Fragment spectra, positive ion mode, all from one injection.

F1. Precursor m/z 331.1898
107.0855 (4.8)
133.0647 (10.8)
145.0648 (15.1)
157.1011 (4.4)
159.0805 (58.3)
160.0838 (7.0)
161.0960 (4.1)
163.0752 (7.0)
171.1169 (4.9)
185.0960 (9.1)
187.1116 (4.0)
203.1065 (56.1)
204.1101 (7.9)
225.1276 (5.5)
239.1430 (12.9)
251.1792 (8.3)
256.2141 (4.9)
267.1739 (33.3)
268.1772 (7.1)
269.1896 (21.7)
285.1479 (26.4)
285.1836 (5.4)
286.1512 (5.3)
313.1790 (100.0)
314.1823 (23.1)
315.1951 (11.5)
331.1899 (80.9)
Composition C20H27O4+; not identified further. (p = 1.00). RT 4.0 min.
Peak assignments: 107.0855: C8H11+; 133.0647: C9H9O+; 145.0648: C10H9O+; 157.1011: C12H13+; 159.0805: C11H11O+; 161.0960: C11H13O+; 163.0752: C10H11O2+; 171.1169: C13H15+; 185.0960: C13H13O+; 187.1116: C13H15O+; 203.1065: C13H15O2+; 225.1276: C16H17O+; 239.1430: C17H19O+ (C3H8O3 lost); 251.1792: C19H23+ (CH4O4 lost); 267.1739: C19H23O+ (CH2O2 + H2O lost); 269.1896: C19H25O+ (CH2O3 lost); 285.1479: C18H21O3+ (C2H6O lost); 285.1836: C19H25O2+ (CH2O2 lost); 313.1790: C20H25O3+ (H2O lost); 331.1899: C20H27O4+ precursor

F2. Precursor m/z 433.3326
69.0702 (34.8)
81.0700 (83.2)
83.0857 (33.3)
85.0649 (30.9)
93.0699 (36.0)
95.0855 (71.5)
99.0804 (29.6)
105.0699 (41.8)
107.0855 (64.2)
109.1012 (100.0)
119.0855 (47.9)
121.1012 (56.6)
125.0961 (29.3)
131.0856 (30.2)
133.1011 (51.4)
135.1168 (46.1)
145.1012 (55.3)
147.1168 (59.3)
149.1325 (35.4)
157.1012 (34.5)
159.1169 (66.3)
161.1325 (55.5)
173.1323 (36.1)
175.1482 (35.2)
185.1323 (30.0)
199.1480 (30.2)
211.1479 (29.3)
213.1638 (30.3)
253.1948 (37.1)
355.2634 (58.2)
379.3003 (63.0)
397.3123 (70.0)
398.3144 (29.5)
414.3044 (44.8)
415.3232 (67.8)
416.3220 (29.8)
Composition C27H45O4+; not identified further. (p = 1.00). RT 3.9 min.
Ranked candidates: 3beta,4beta-dihydroxycholest-5-en-26-oate, CC(CCCC(C)C1CCC2C3CC=C4C(O)C(O)CCC4(C)C3CCC12C)C(=O)O as [M+H]+ (5%); trihydroxycholestanoic acid, CC(CCCC(C)C1CCC2C3C(O)CC4CC(O)CCC4(C)C3CC(O)C12C)C(=O)O as [M+H-H2O]+ (4%); CC(CCCC(C)C1CC(O)C2C3C(O)CC4CC(O)CCC4(C)C3CCC12C)C(=O)O as [M+H-H2O]+ (3%); CC(CCCC(C)C1C(O)CC2C3C(O)CC4CC(O)CCC4(C)C3CCC21C)C(=O)O as [M+H-H2O]+ (3%); something else (85%)
Peak assignments: 69.0702: C5H9+; 81.0700: C6H9+; 83.0857: C6H11+; 85.0649: C5H9O+; 93.0699: C7H9+; 95.0855: C7H11+; 99.0804: C6H11O+; 105.0699: C8H9+; 107.0855: C8H11+; 109.1012: C8H13+; 119.0855: C9H11+; 125.0961: C8H13O+; 131.0856: C10H11+; 133.1011: C10H13+; 135.1168: C10H15+; 145.1012: C11H13+; 147.1168: C11H15+; 149.1325: C11H17+; 157.1012: C12H13+; 159.1169: C12H15+; 161.1325: C12H17+; 173.1323: C13H17+; 175.1482: C13H19+; 185.1323: C14H17+; 199.1480: C15H19+; 211.1479: C16H19+; 213.1638: C16H21+; 355.2634: C24H35O2+ (C3H10O2 lost); 379.3003: C27H39O+ (3 H2O lost); 397.3123: C27H41O2+ (2 H2O lost); 415.3232: C27H43O3+ (H2O lost)

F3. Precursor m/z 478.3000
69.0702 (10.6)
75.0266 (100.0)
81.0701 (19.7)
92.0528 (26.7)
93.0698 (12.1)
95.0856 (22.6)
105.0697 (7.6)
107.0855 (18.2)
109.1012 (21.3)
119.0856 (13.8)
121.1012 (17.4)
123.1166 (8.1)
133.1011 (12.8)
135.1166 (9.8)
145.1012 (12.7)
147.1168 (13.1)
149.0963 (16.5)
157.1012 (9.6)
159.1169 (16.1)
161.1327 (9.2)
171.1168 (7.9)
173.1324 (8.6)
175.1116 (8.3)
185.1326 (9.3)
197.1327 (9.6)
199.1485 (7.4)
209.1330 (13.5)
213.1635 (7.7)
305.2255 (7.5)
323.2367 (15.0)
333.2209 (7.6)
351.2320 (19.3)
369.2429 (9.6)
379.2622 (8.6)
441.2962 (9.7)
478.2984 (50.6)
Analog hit: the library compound | CSCCNC1CCC2(C)C(C1)CC(O)C1C2CC(O)C2(C)C(C(C)CCC(=O)O)CCC12 | [M+H]+ | delta -4.0313 | -H4. (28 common, 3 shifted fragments) Ion C27H44NO4S+, neutral C27H43NO4S. The link is tentative. RT 4.0 min.
Peak assignments: 75.0266: C3H7S+; 81.0701: C6H9+; 92.0528: C3H10NS+; 93.0698: C7H9+; 95.0856: C7H11+; 105.0697: C8H9+; 107.0855: C8H11+; 109.1012: C8H13+; 119.0856: C9H11+; 133.1011: C10H13+; 135.1166: C10H15+; 145.1012: C11H13+; 147.1168: C11H15+; 157.1012: C12H13+; 159.1169: C12H15+; 161.1327: C12H17+; 171.1168: C13H15+; 173.1324: C13H17+; 185.1326: C14H17+; 197.1327: C15H17+; 199.1485: C15H19+; 209.1330: C16H17+; 213.1635: C16H21+; 333.2209: C24H29O+; 351.2320: C24H31O2+; 478.2984: C27H44NO4S+ precursor

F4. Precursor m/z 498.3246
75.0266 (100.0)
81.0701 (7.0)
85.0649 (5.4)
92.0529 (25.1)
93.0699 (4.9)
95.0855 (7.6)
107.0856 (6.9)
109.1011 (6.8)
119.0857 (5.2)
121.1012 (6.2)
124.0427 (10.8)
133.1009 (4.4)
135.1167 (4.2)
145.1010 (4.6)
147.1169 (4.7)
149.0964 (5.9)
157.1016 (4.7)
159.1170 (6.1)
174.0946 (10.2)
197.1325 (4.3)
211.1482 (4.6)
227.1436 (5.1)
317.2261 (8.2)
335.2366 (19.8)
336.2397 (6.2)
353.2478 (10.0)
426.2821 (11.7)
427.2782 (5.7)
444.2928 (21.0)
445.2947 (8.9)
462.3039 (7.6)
C27H48NO5S+; most likely C27H47NO5S as [M+H]+. No structure assigned. (p = 0.94). RT 4.0 min.
Ranked candidates for C27H47NO5S [M+H]+: CSCCNC(=O)CCC(C)C1CCC2C3C(O)C(O)C4CC(O)CCC4(C)C3CC(O)C12C (in silico) (14%); CSCCNC(=O)CCC(C)C1CCC2C3C(O)CC4(O)CC(O)CCC4(C)C3CC(O)C12C (in silico) (3%); something else (83%)
Peak assignments: 75.0266: C3H7S+; 81.0701: C6H9+; 85.0649: C5H9O+; 92.0529: C3H10NS+; 93.0699: C7H9+; 95.0855: C7H11+; 107.0856: C8H11+; 109.1011: C8H13+; 119.0857: C9H11+; 124.0427: C3H10NO2S+; 133.1009: C10H13+; 135.1167: C10H15+; 145.1010: C11H13+; 147.1169: C11H15+; 149.0964: C10H13O+; 157.1016: C12H13+; 159.1170: C12H15+; 174.0946: C8H16NOS+; 197.1325: C15H17+; 211.1482: C16H19+; 227.1436: C16H19O+; 317.2261: C24H29+; 335.2366: C24H31O+; 353.2478: C24H33O2+; 426.2821: C27H40NOS+ (H8O4 lost); 444.2928: C27H42NO2S+ (3 H2O lost); 462.3039: C27H44NO3S+ (2 H2O lost)

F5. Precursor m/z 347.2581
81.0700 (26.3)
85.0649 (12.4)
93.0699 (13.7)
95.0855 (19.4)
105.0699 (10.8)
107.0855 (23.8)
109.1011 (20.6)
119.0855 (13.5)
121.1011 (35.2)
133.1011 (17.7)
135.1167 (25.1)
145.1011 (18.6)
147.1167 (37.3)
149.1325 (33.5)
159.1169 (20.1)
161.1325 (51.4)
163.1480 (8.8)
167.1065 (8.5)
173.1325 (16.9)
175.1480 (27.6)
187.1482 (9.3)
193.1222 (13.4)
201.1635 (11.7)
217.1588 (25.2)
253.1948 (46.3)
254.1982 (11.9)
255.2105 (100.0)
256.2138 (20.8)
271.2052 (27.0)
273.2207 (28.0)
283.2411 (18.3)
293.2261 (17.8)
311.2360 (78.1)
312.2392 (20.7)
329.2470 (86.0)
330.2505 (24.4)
Composition C22H35O3+; not identified further. Class: Steroids and steroid derivatives. (p = 1.00). RT 3.9 min.
Ranked candidates: CC1C(=O)OC2CC3C4CCC5CC(O)CCC5(C)C4CCC3(C)C21 as [M+H]+ (13%); Dinordeoxycholic acid, CC(C(=O)O)C1CCC2C3CCC4CC(O)CCC4(C)C3CC(O)C12C as [M+H-H2O]+ (6%); Bis-nor-chenodeoxycholic-acid, CC(C(=O)O)C1CCC2C3C(O)CC4CC(O)CCC4(C)C3CCC12C as [M+H-H2O]+ (4%); something else (77%)
Peak assignments: 81.0700: C6H9+; 85.0649: C5H9O+; 93.0699: C7H9+; 95.0855: C7H11+; 105.0699: C8H9+; 107.0855: C8H11+; 109.1011: C8H13+; 119.0855: C9H11+; 133.1011: C10H13+; 135.1167: C10H15+; 145.1011: C11H13+; 147.1167: C11H15+; 149.1325: C11H17+; 159.1169: C12H15+; 161.1325: C12H17+; 163.1480: C12H19+; 167.1065: C10H15O2+; 173.1325: C13H17+; 175.1480: C13H19+; 187.1482: C14H19+; 193.1222: C12H17O2+; 201.1635: C15H21+; 217.1588: C15H21O+; 253.1948: C19H25+ (C3H10O3 lost); 255.2105: C19H27+ (C3H8O3 lost); 271.2052: C19H27O+ (C3H8O2 lost); 273.2207: C19H29O+ (C3H6O2 lost); 283.2411: C21H31+ (CH2O2 + H2O lost); 293.2261: C22H29+ (3 H2O lost); 311.2360: C22H31O+ (2 H2O lost); 329.2470: C22H33O2+ (H2O lost)

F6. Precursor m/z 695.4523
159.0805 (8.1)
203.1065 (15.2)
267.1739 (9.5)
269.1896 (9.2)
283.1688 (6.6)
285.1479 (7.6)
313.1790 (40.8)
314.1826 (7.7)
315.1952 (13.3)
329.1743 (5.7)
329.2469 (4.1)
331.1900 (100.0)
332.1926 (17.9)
Not annotated. RT 4.0 min.

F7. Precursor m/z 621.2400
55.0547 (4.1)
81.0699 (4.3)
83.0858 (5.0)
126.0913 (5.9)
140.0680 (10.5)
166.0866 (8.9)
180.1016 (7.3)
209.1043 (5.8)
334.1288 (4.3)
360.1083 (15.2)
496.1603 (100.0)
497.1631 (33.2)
No confident match or formula. RT 3.9 min.

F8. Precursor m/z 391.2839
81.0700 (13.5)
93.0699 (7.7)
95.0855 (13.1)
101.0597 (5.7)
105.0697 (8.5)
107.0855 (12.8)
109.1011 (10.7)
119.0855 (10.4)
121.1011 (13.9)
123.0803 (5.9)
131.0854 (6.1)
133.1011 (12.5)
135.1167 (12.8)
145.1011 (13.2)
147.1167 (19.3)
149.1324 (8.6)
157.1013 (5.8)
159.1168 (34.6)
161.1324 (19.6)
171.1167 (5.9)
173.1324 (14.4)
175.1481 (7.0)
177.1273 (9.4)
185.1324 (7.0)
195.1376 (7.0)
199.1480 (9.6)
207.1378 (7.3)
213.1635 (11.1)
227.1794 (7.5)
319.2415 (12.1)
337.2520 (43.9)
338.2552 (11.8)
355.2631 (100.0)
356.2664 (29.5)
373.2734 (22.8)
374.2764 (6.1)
C24H39O4+; most likely C24H38O4 as [M+H]+. No structure assigned. (p = 0.81). RT 3.9 min.
Ranked candidates for C24H38O4 [M+H]+: 3beta,6beta-Dihydroxychol-4-en-24-oic Acid, CC(CCC(=O)O)C1CCC2C3CC(O)C4=CC(O)CCC4(C)C3CCC12C (6%); 3beta,7beta-Dihydroxychol-5-en-24-oic Acid, CC(CCC(=O)O)C1CCC2C3C(O)C=C4CC(O)CCC4(C)C3CCC12C (6%); something else (88%)
Peak assignments: 81.0700: C6H9+; 93.0699: C7H9+; 95.0855: C7H11+; 101.0597: C5H9O2+; 105.0697: C8H9+; 107.0855: C8H11+; 109.1011: C8H13+; 119.0855: C9H11+; 123.0803: C8H11O+; 131.0854: C10H11+; 133.1011: C10H13+; 135.1167: C10H15+; 145.1011: C11H13+; 147.1167: C11H15+; 149.1324: C11H17+; 157.1013: C12H13+; 159.1168: C12H15+; 161.1324: C12H17+; 171.1167: C13H15+; 173.1324: C13H17+; 175.1481: C13H19+; 177.1273: C12H17O+; 185.1324: C14H17+; 195.1376: C12H19O2+; 199.1480: C15H19+; 207.1378: C13H19O2+; 213.1635: C16H21+; 227.1794: C17H23+; 319.2415: C24H31+ (H8O4 lost); 337.2520: C24H33O+ (3 H2O lost); 355.2631: C24H35O2+ (2 H2O lost); 373.2734: C24H37O3+ (H2O lost)

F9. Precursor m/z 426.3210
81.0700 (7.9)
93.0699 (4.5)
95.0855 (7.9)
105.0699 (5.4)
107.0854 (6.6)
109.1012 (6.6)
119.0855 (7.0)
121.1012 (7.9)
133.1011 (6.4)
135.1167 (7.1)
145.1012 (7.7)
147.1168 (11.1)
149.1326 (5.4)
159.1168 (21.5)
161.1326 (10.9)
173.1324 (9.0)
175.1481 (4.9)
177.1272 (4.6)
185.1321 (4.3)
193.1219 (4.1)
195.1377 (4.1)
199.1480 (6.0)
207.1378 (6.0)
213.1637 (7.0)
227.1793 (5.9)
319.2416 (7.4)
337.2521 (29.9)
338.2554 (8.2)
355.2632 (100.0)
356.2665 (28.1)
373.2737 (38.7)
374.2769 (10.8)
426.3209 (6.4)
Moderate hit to cholic acid, CC(CCC(=O)O)C1CCC2C3C(O)CC4CC(O)CCC4(C)C3CC(O)C12C; C24H40O5 as [M+NH4]+. The formula is firmer than the structure. RT 3.9 min.
Peak assignments: 81.0700: C6H9+; 93.0699: C7H9+; 95.0855: C7H11+; 105.0699: C8H9+; 107.0854: C8H11+; 109.1012: C8H13+; 119.0855: C9H11+; 133.1011: C10H13+; 135.1167: C10H15+; 145.1012: C11H13+; 147.1168: C11H15+; 149.1326: C11H17+; 159.1168: C12H15+; 161.1326: C12H17+; 173.1324: C13H17+; 175.1481: C13H19+; 185.1321: C14H17+; 199.1480: C15H19+; 207.1378: C13H19O2+; 213.1637: C16H21+; 227.1793: C17H23+; 337.2521: C24H33O+ (H11NO4 lost); 355.2632: C24H35O2+ (H9NO3 lost); 373.2737: C24H37O3+ (2 H2O + NH3 lost); 426.3209: C24H44NO5+ precursor

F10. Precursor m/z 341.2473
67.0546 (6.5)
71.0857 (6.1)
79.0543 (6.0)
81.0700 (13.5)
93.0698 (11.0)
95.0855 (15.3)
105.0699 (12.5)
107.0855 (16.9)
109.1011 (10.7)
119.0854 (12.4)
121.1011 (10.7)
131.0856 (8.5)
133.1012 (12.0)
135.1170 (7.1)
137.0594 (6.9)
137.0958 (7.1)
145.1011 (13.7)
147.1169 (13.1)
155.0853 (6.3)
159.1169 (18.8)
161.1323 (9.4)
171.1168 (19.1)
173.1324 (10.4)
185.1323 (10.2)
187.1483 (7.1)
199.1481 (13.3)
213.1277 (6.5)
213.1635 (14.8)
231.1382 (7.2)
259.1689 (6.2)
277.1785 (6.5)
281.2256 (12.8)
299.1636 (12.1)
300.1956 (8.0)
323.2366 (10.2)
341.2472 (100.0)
Composition C23H33O2+; not identified further. (p = 1.00). RT 4.0 min.
Peak assignments: 67.0546: C5H7+; 71.0857: C5H11+; 79.0543: C6H7+; 81.0700: C6H9+; 93.0698: C7H9+; 95.0855: C7H11+; 105.0699: C8H9+; 107.0855: C8H11+; 109.1011: C8H13+; 119.0854: C9H11+; 131.0856: C10H11+; 133.1012: C10H13+; 135.1170: C10H15+; 137.0594: C8H9O2+; 137.0958: C9H13O+; 145.1011: C11H13+; 147.1169: C11H15+; 155.0853: C12H11+; 159.1169: C12H15+; 161.1323: C12H17+; 171.1168: C13H15+; 173.1324: C13H17+; 185.1323: C14H17+; 187.1483: C14H19+; 199.1481: C15H19+; 213.1277: C15H17O+; 213.1635: C16H21+; 231.1382: C15H19O2+; 259.1689: C17H23O2+ (C6H10 lost); 281.2256: C21H29+ (C2H4O2 lost); 323.2366: C23H31O+ (H2O lost); 341.2472: C23H33O2+ precursor

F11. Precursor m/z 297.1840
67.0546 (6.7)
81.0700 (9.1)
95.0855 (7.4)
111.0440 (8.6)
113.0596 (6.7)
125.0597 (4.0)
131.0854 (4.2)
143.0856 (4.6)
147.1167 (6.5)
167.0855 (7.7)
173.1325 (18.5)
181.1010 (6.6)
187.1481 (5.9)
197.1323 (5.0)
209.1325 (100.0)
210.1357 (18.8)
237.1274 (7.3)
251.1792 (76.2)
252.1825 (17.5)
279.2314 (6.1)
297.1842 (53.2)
C20H25O2+; most likely C20H24O2 as [M+H]+. No structure assigned. (p = 0.94). RT 3.9 min.
Ranked candidates for C20H24O2 [M+H]+: CC(C)c1ccc2c(c1)CCC1C3=C(CCC21C)C(=O)OC3 (44%); something else (56%)
Peak assignments: 67.0546: C5H7+; 81.0700: C6H9+; 95.0855: C7H11+; 111.0440: C6H7O2+; 113.0596: C6H9O2+; 125.0597: C7H9O2+; 131.0854: C10H11+; 143.0856: C11H11+; 147.1167: C11H15+; 167.0855: C13H11+; 173.1325: C13H17+; 181.1010: C14H13+; 187.1481: C14H19+; 197.1323: C15H17+; 209.1325: C16H17+ (C4H8O2 lost); 237.1274: C17H17O+ (C3H8O lost); 251.1792: C19H23+ (CH2O2 lost); 297.1842: C20H25O2+ precursor

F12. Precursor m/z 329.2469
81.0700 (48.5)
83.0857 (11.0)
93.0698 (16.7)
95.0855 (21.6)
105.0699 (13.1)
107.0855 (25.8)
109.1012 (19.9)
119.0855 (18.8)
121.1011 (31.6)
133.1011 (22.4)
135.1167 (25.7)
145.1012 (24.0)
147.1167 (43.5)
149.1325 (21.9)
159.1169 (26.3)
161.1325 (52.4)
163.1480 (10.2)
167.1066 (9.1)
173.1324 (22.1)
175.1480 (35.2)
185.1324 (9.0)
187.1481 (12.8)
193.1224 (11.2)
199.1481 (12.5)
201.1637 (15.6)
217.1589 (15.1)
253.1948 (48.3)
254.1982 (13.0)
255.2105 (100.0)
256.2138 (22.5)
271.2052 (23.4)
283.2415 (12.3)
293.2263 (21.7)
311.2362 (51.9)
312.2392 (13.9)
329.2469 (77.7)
Composition C22H33O2+; not identified further. Class: Steroids and steroid derivatives. (p = 1.00). RT 3.9 min.
Peak assignments: 81.0700: C6H9+; 83.0857: C6H11+; 93.0698: C7H9+; 95.0855: C7H11+; 105.0699: C8H9+; 107.0855: C8H11+; 109.1012: C8H13+; 119.0855: C9H11+; 133.1011: C10H13+; 135.1167: C10H15+; 145.1012: C11H13+; 147.1167: C11H15+; 149.1325: C11H17+; 159.1169: C12H15+; 161.1325: C12H17+; 163.1480: C12H19+; 167.1066: C10H15O2+; 173.1324: C13H17+; 175.1480: C13H19+; 185.1324: C14H17+; 187.1481: C14H19+; 193.1224: C12H17O2+; 199.1481: C15H19+; 201.1637: C15H21+; 217.1589: C15H21O+; 253.1948: C19H25+ (C3H8O2 lost); 255.2105: C19H27+ (C3H6O2 lost); 271.2052: C19H27O+ (C3H6O lost); 283.2415: C21H31+ (CH2O2 lost); 293.2263: C22H29+ (2 H2O lost); 311.2362: C22H31O+ (H2O lost); 329.2469: C22H33O2+ precursor

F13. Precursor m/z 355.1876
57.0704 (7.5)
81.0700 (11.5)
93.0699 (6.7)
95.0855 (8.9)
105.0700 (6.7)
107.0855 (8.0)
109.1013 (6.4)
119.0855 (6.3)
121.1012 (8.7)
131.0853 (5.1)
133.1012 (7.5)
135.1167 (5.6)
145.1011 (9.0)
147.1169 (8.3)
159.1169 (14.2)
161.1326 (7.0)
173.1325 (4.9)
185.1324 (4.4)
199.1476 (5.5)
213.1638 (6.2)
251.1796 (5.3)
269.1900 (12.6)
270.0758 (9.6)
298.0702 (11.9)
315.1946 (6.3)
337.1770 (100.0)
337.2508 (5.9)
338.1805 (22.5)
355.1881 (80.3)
C20H28NaO4+; most likely C20H28O4 as [M+Na]+. No structure assigned. (p = 0.96). RT 4.0 min.
Peak assignments: 57.0704: C4H9+; 81.0700: C6H9+; 93.0699: C7H9+; 95.0855: C7H11+; 105.0700: C8H9+; 107.0855: C8H11+; 109.1013: C8H13+; 119.0855: C9H11+; 131.0853: C10H11+; 133.1012: C10H13+; 135.1167: C10H15+; 145.1011: C11H13+; 147.1169: C11H15+; 159.1169: C12H15+; 161.1326: C12H17+; 173.1325: C13H17+; 185.1324: C14H17+; 199.1476: C15H19+; 213.1638: C16H21+; 251.1796: C19H23+; 269.1900: C19H25O+ (CH3NaO3 lost); 337.1770: C20H26NaO3+ (H2O lost); 355.1881: C20H28NaO4+ precursor

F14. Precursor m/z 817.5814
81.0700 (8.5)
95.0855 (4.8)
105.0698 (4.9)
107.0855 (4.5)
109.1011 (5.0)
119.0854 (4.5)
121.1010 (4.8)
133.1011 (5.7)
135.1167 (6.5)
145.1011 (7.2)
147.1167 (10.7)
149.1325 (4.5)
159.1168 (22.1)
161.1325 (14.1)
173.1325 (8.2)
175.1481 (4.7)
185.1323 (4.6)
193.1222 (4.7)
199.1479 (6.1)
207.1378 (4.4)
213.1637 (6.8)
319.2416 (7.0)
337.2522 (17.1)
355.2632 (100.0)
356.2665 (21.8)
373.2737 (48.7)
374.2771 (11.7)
Composition C48H81O10+; not identified further. Class: Steroids and steroid derivatives. (p = 1.00). RT 3.9 min.
Ranked candidates for C24H40O5 [2M+H]+: Muricholic acid, CC(CCC(=O)O)C1CCC2C3C(O)C(O)C4CC(O)CCC4(C)C3CCC12C (30%); something else (70%)
Peak assignments: 81.0700: C6H9+; 95.0855: C7H11+; 105.0698: C8H9+; 107.0855: C8H11+; 109.1011: C8H13+; 119.0854: C9H11+; 133.1011: C10H13+; 135.1167: C10H15+; 145.1011: C11H13+; 147.1167: C11H15+; 149.1325: C11H17+; 159.1168: C12H15+; 161.1325: C12H17+; 173.1325: C13H17+; 175.1481: C13H19+; 185.1323: C14H17+; 193.1222: C12H17O2+; 199.1479: C15H19+; 207.1378: C13H19O2+; 213.1637: C16H21+; 319.2416: C24H31+; 337.2522: C24H33O+; 355.2632: C24H35O2+; 373.2737: C24H37O3+

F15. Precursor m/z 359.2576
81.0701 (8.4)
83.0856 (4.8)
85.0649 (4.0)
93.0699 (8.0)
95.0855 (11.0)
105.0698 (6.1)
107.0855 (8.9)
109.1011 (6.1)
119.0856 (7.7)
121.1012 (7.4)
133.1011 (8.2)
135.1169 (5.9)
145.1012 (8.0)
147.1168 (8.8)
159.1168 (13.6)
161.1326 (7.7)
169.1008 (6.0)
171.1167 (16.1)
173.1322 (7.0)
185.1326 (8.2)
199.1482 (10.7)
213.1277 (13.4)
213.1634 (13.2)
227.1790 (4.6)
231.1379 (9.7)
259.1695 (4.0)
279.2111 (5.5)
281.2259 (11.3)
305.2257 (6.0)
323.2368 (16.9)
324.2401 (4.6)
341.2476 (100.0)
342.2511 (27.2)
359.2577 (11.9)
Composition C23H35O3+; not identified further. (p = 1.00). RT 4.0 min.
Peak assignments: 81.0701: C6H9+; 83.0856: C6H11+; 85.0649: C5H9O+; 93.0699: C7H9+; 95.0855: C7H11+; 105.0698: C8H9+; 107.0855: C8H11+; 109.1011: C8H13+; 119.0856: C9H11+; 133.1011: C10H13+; 135.1169: C10H15+; 145.1012: C11H13+; 147.1168: C11H15+; 159.1168: C12H15+; 161.1326: C12H17+; 169.1008: C13H13+; 171.1167: C13H15+; 173.1322: C13H17+; 185.1326: C14H17+; 199.1482: C15H19+; 213.1277: C15H17O+; 213.1634: C16H21+; 227.1790: C17H23+; 231.1379: C15H19O2+; 259.1695: C17H23O2+; 279.2111: C21H27+ (C2H8O3 lost); 281.2259: C21H29+ (C2H6O3 lost); 305.2257: C23H29+ (3 H2O lost); 323.2368: C23H31O+ (2 H2O lost); 341.2476: C23H33O2+ (H2O lost); 359.2577: C23H35O3+ precursor

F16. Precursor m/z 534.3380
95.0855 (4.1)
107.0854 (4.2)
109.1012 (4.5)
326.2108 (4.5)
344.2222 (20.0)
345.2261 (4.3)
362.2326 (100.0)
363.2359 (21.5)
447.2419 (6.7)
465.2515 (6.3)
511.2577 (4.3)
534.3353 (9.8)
Unknown. RT 3.9 min.

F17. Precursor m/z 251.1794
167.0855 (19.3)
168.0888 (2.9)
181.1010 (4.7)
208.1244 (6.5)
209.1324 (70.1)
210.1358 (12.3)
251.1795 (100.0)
Composition C19H23+; not identified further. (p = 1.00). RT 3.9 min.
Peak assignments: 167.0855: C13H11+ (C6H12 lost); 181.1010: C14H13+ (C5H10 lost); 209.1324: C16H17+ (C3H6 lost); 251.1795: C19H23+ precursor

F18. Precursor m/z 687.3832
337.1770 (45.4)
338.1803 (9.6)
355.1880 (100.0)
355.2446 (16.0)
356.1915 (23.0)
Composition C40H56NaO8+; not identified further. (p = 0.96). RT 4.0 min.
Peak assignments: 337.1770: C20H26NaO3+; 355.1880: C20H28NaO4+; 355.2446: C18H36NaO5+

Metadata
Organism or sample type: Rattus norvegicus
MS platform: Q Exactive
Study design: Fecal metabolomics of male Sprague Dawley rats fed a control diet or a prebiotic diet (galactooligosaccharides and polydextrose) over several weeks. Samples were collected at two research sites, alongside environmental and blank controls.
Material: feces
Project: ONR RatStudy
Tags: Sleep Deprivation
Repository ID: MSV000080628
